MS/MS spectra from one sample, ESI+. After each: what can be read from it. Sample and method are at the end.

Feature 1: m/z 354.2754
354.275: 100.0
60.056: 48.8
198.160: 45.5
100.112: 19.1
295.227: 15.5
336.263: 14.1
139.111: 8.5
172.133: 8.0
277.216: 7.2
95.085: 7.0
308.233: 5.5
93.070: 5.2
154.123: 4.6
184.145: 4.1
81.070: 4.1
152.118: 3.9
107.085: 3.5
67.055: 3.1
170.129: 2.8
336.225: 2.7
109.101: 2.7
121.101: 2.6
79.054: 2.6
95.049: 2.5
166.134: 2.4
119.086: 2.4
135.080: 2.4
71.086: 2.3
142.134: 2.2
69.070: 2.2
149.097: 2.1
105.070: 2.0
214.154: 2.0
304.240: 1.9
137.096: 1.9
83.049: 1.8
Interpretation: Likely formula C19H35N3O3 ([M+H]+, ion C19H36N3O3+). Retention time: 4.6 min.

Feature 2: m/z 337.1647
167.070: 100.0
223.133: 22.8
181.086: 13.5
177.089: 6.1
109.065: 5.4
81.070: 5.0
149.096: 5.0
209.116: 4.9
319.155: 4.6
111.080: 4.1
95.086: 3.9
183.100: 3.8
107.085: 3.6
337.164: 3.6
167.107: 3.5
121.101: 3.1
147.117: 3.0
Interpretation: Peaks explained: 223.133 C13H19O3+, 181.086 C10H13O3+, 167.070 C9H11O3+, 149.096 C10H13O+, 109.065 C7H9O+, 81.070 C6H9+. Best ion formula, uncertain: C18H25O6+. Retention time: 4.5 min.

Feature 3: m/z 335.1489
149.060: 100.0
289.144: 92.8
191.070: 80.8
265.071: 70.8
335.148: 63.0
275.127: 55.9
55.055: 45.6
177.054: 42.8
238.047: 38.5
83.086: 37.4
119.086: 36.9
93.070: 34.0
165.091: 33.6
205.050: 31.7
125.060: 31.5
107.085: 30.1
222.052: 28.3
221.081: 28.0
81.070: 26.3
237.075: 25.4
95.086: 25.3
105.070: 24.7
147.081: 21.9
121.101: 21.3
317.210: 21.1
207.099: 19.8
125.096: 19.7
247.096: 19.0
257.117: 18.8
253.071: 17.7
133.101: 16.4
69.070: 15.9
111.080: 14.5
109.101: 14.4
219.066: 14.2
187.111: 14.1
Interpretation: Fragments: 289.144 C17H21O4+, 191.070 C11H11O3+, 149.060 C9H9O2+. The ion is C18H23O6+. Retention time: 4.8 min.

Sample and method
Source given for the study: environmental samples
Acquired on: Q Exactive
Method: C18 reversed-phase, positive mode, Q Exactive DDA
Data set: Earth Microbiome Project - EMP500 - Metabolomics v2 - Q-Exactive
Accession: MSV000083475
